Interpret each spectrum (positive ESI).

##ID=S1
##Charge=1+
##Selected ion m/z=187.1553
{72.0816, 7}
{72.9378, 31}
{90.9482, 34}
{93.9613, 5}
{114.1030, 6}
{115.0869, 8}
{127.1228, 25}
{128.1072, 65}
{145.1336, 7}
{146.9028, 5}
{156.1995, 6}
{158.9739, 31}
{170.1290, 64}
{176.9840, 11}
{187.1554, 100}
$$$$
Ion C8H19N4O+, likely [M+H]+ of C8H18N4O; structure open. Observed at 169 s.
Assigned peaks: 72.0816 C4H10N+ | 114.1030 C5H12N3+ (loss of C3H7NO) | 115.0869 C5H11N2O+ (loss of C3H8N2) | 127.1228 C7H15N2+ (loss of CH4N2O) | 128.1072 C7H14NO+ (loss of CH5N3) | 145.1336 C7H17N2O+ (loss of CH2N2) | 170.1290 C8H16N3O+ (loss of NH3) | 187.1554 C8H19N4O+ (precursor)
Candidates for C8H18N4O [M+H]+, with the chance of each: 35% C3:0 Agmatine, CCC(=O)NCCCCNC(=N)N | 12% CC(=O)CNCCCCNC(=N)N | 4% CCC(=O)NC(=N)NCCCCN (in silico) | 49% other

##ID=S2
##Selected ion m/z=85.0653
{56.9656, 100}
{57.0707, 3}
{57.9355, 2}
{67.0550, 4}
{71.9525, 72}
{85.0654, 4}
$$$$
Unknown. Observed at 170 s.

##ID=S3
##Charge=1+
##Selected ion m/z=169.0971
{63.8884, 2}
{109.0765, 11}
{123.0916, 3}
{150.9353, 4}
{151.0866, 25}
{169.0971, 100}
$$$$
Ion C8H13N2O2+, likely [M+H]+ of C8H12N2O2; structure open. Class: Azoles. Observed at 175 s.
Assigned peaks: 109.0765 C6H9N2+ (loss of C2H4O2) | 123.0916 C7H11N2+ (loss of CH2O2) | 151.0866 C8H11N2O+ (loss of H2O) | 169.0971 C8H13N2O2+ (precursor)

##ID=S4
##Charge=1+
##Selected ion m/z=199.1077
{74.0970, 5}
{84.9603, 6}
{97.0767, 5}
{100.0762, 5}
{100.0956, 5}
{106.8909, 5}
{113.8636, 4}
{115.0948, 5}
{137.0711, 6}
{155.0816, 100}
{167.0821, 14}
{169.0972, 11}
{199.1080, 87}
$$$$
The ion is C9H15N2O3+. Observed at 175 s.
Assigned peaks: 74.0970 C4H12N+ | 97.0767 C5H9N2+ | 100.0762 C5H10NO+ (loss of C4H5NO2) | 137.0711 C7H9N2O+ (loss of C2H6O2) | 155.0816 C7H11N2O2+ (loss of C2H4O) | 167.0821 C8H11N2O2+ (loss of CH4O) | 169.0972 C8H13N2O2+ (loss of CH2O) | 199.1080 C9H15N2O3+ (precursor)

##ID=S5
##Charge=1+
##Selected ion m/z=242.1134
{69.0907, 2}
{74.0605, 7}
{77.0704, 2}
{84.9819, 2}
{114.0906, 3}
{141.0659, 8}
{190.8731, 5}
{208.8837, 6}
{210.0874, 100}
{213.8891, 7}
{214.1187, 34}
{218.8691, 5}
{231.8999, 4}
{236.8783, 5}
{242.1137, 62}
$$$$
The ion is C10H16N3O4+. Observed at 175 s.
Assigned peaks: 74.0605 C3H8NO+ | 141.0659 C6H9N2O2+ | 210.0874 C9H12N3O3+ (loss of CH4O) | 214.1187 C9H16N3O3+ (loss of CO) | 242.1137 C10H16N3O4+ (precursor)

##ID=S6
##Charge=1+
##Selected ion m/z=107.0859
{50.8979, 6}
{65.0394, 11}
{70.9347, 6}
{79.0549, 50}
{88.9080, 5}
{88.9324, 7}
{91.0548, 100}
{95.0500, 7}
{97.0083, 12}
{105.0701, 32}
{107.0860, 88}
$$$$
The ion is C8H11+. Observed at 181 s.
Assigned peaks: 65.0394 C5H5+ (loss of C3H6) | 79.0549 C6H7+ (loss of C2H4) | 91.0548 C7H7+ (loss of CH4) | 107.0860 C8H11+ (precursor)
Candidates for C8H12O [M+H-H2O]+, with the chance of each: 7% 2,5-dimethylcyclohexa-2,4-dien-1-ol, CC1=CC=C(C)C(O)C1 | 6% 1,5-dimethylcyclohexa-2,4-dien-1-ol, CC1=CC=CC(C)(O)C1 | 5% 1,4-dimethylcyclohexa-2,4-dien-1-ol, CC1=CCC(C)(O)C=C1 | 82% other

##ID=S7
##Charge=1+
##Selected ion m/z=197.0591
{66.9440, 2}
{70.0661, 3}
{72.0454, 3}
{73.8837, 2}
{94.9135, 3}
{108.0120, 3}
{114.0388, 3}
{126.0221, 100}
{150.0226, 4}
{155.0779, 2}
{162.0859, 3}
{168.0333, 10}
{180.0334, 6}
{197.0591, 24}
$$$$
Ion C5H13N2O4S+, likely [M+H]+ of C5H12N2O4S; structure open. Class: Carboxylic acids and derivatives. Observed at 182 s.
Assigned peaks: 126.0221 C2H8NO3S+ (loss of C3H5NO) | 150.0226 C4H8NO3S+ (loss of CH5NO) | 168.0333 C4H10NO4S+ (loss of CH3N) | 180.0334 C5H10NO4S+ (loss of NH3) | 197.0591 C5H13N2O4S+ (precursor)
Candidates for C5H12N2O4S [M+H]+, with the chance of each: 20% 2-(3-aminopropanoylamino)ethanesulfonic acid, NCCC(=O)NCCS(=O)(=O)O (in silico) | 3% 2-aminoethylsulfonyl 3-aminopropanoate, NCCC(=O)OS(=O)(=O)CCN | 77% other

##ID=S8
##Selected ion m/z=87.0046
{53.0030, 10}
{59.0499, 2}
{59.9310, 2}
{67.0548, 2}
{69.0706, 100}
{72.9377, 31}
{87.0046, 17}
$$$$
No confident match or formula. Observed at 184 s.

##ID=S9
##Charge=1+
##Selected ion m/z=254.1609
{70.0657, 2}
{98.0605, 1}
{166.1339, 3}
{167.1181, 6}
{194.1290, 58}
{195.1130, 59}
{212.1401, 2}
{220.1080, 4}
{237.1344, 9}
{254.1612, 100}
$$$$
Ion C11H20N5O2+, likely [M+H]+ of C11H19N5O2; structure open. Class: Carboxylic acids and derivatives. Observed at 187 s.
Assigned peaks: 70.0657 C4H8N+ | 166.1339 C9H16N3+ (loss of C2H4N2O2) | 167.1181 C9H15N2O+ (loss of C2H5N3O) | 194.1290 C10H16N3O+ (loss of CH4N2O) | 195.1130 C10H15N2O2+ (loss of CH5N3) | 254.1612 C11H20N5O2+ (precursor)
Candidates for C11H19N5O2 [M+H]+, with the chance of each: 36% Verpacamide A, NC(N)=NCCCC1NC(=O)C2CCCN2C1=O | 64% other

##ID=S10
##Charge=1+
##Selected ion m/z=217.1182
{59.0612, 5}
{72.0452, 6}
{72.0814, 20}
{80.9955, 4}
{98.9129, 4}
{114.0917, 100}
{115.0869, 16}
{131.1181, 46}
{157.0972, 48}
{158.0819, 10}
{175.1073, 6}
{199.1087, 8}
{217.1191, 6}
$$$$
Ion C9H17N2O4+, likely [M+H]+ of C9H16N2O4; structure open. Observed at 201 s.
Assigned peaks: 59.0612 C2H7N2+ | 72.0452 C3H6NO+ | 72.0814 C4H10N+ | 114.0917 C6H12NO+ | 115.0869 C5H11N2O+ | 131.1181 C6H15N2O+ (loss of C3H2O3) | 157.0972 C7H13N2O2+ (loss of C2H4O2) | 158.0819 C7H12NO3+ (loss of C2H5NO) | 199.1087 C9H15N2O3+ (loss of H2O) | 217.1191 C9H17N2O4+ (precursor)
Candidates for C9H16N2O4 [M+H]+, with the chance of each: 20% CC(=O)NCCCCNC(=O)CC(=O)O (in silico) | 80% other

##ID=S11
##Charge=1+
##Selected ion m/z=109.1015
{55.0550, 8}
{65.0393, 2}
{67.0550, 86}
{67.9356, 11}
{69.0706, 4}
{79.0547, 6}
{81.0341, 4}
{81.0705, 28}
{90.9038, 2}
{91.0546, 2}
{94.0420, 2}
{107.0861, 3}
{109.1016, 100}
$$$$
The ion is C8H13+. Observed at 202 s.
Assigned peaks: 55.0550 C4H7+ (loss of C4H6) | 67.0550 C5H7+ (loss of C3H6) | 69.0706 C5H9+ (loss of C3H4) | 79.0547 C6H7+ (loss of C2H6) | 81.0705 C6H9+ (loss of C2H4) | 109.1016 C8H13+ (precursor)

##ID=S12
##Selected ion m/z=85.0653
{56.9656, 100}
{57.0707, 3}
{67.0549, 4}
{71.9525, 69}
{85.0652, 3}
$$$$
Unknown. Observed at 203 s.

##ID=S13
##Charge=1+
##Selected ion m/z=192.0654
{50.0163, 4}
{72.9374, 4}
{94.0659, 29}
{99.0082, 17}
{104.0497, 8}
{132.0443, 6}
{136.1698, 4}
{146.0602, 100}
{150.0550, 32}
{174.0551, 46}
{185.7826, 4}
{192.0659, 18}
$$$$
Ion C10H10NO3+, likely [M+H]+ of C10H9NO3; structure open. Observed at 205 s.
Assigned peaks: 94.0659 C6H8N+ (loss of C4H2O3) | 99.0082 C4H3O3+ (loss of C6H7N) | 104.0497 C7H6N+ (loss of C3H4O3) | 132.0443 C8H6NO+ (loss of C2H4O2) | 146.0602 C9H8NO+ (loss of CH2O2) | 150.0550 C8H8NO2+ (loss of C2H2O) | 174.0551 C10H8NO2+ (loss of H2O) | 192.0659 C10H10NO3+ (precursor)

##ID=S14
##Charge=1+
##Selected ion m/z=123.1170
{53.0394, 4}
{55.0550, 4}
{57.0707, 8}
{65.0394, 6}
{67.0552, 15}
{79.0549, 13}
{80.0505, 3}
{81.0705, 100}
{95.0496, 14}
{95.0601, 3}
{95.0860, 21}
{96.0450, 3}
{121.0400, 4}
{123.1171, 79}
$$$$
The ion is C9H15+. Observed at 207 s.
Assigned peaks: 55.0550 C4H7+ (loss of C5H8) | 57.0707 C4H9+ (loss of C5H6) | 65.0394 C5H5+ (loss of C4H10) | 67.0552 C5H7+ (loss of C4H8) | 79.0549 C6H7+ (loss of C3H8) | 81.0705 C6H9+ (loss of C3H6) | 95.0860 C7H11+ (loss of C2H4) | 123.1171 C9H15+ (precursor)

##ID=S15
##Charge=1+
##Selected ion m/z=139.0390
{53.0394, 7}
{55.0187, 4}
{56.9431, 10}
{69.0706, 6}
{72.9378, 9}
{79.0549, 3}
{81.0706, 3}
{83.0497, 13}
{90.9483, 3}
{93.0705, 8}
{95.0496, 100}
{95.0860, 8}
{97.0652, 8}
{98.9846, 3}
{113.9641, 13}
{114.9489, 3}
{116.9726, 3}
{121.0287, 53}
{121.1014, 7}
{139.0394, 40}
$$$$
Ion C7H7O3+, likely [M+H]+ of C7H6O3; structure open. Class: Benzene and substituted derivatives. Observed at 207 s.
Assigned peaks: 53.0394 C4H5+ (loss of C3H2O3) | 83.0497 C5H7O+ (loss of C2O2) | 95.0496 C6H7O+ (loss of CO2) | 121.0287 C7H5O2+ (loss of H2O) | 139.0394 C7H7O3+ (precursor)
Candidates for C7H6O3 [M+H]+, with the chance of each: 12% 4-Hydroxybenzoic acid, O=C(O)c1ccc(O)cc1 | 5% 3-hydroxybenzoic acid, O=C(O)c1cccc(O)c1 | 83% other

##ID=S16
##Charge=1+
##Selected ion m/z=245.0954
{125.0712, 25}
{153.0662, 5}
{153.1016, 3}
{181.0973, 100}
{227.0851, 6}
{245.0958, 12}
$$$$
Ion C10H17N2O3S+, likely [M+H]+ of C10H16N2O3S; structure open. Class: Carboxylic acids and derivatives. Observed at 209 s.
Assigned peaks: 125.0712 C6H9N2O+ | 153.0662 C7H9N2O2+ (loss of C3H8OS) | 181.0973 C9H13N2O2+ (loss of CH4OS) | 227.0851 C10H15N2O2S+ (loss of H2O) | 245.0958 C10H17N2O3S+ (precursor)
Candidates for C10H16N2O3S [M+H]+, with the chance of each: 37% Cyclo(L-Pro-OMet), C[S+]([O-])CCC1NC(=O)C2CCCN2C1=O | 63% other

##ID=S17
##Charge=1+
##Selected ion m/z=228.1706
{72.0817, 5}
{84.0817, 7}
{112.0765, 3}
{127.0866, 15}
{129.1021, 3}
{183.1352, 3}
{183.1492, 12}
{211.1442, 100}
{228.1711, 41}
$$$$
Ion C11H22N3O2+, likely [M+H]+ of C11H21N3O2; structure open. Observed at 213 s.
Assigned peaks: 72.0817 C4H10N+ | 84.0817 C5H10N+ | 127.0866 C6H11N2O+ | 183.1492 C10H19N2O+ (loss of CH3NO) | 211.1442 C11H19N2O2+ (loss of NH3) | 228.1711 C11H22N3O2+ (precursor)
Candidates for C11H21N3O2 [M+H]+, with the chance of each: 18% 3-(4-aminobutyl)-6-propan-2-ylpiperazine-2,5-dione, CC(C)C1NC(=O)C(CCCCN)NC1=O (in silico) | 82% other

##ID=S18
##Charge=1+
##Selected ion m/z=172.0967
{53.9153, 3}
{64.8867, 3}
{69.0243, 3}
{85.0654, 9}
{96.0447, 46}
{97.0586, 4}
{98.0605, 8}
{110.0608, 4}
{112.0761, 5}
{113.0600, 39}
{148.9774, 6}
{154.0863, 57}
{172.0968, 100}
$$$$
The ion is C8H14NO3+. Observed at 218 s.
Assigned peaks: 85.0654 C5H9O+ (loss of C3H5NO2) | 96.0447 C5H6NO+ (loss of C3H8O2) | 98.0605 C5H8NO+ (loss of C3H6O2) | 110.0608 C6H8NO+ (loss of C2H6O2) | 112.0761 C6H10NO+ (loss of C2H4O2) | 113.0600 C6H9O2+ (loss of C2H5NO) | 154.0863 C8H12NO2+ (loss of H2O) | 172.0968 C8H14NO3+ (precursor)

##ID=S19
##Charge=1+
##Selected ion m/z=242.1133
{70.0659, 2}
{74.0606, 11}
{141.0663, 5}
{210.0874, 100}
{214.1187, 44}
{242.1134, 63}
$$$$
The ion is C10H16N3O4+. Observed at 222 s.
Assigned peaks: 74.0606 C3H8NO+ | 141.0663 C6H9N2O2+ | 210.0874 C9H12N3O3+ (loss of CH4O) | 214.1187 C9H16N3O3+ (loss of CO) | 242.1134 C10H16N3O4+ (precursor)

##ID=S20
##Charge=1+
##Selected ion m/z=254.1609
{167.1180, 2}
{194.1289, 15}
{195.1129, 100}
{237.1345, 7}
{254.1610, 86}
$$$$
Ion C11H20N5O2+, likely [M+H]+ of C11H19N5O2; structure open. Class: Carboxylic acids and derivatives. Observed at 224 s.
Assigned peaks: 194.1289 C10H16N3O+ (loss of CH4N2O) | 195.1129 C10H15N2O2+ (loss of CH5N3) | 254.1610 C11H20N5O2+ (precursor)
Candidates for C11H19N5O2 [M+H]+, with the chance of each: 43% Verpacamide A, NC(N)=NCCCC1NC(=O)C2CCCN2C1=O | 57% other

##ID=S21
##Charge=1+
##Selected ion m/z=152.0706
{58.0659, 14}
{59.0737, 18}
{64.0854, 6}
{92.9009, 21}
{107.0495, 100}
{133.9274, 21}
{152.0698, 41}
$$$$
The ion is C8H10NO2+. Observed at 226 s.
Assigned peaks: 107.0495 C7H7O+ (loss of CH3NO) | 152.0698 C8H10NO2+ (precursor)

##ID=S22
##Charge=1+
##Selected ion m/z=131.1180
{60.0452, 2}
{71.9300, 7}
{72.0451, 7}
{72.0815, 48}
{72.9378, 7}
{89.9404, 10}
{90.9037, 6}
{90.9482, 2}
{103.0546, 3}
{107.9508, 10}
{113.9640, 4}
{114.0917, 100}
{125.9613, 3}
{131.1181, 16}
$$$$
The ion is C6H15N2O+. Class: Carboximidic acids and derivatives. Possibly formed in the source. Observed at 226 s.
Assigned peaks: 72.0451 C3H6NO+ (loss of C3H9N) | 72.0815 C4H10N+ (loss of C2H5NO) | 114.0917 C6H12NO+ (loss of NH3) | 131.1181 C6H15N2O+ (precursor)

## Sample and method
Source: Caenorhabditis elegans
Acquired on: Q Exactive HF
Material: worm body (endo-metabolome)
Method: MS2 acquisition: top5
Genotype: glo-1 null mutant
Title: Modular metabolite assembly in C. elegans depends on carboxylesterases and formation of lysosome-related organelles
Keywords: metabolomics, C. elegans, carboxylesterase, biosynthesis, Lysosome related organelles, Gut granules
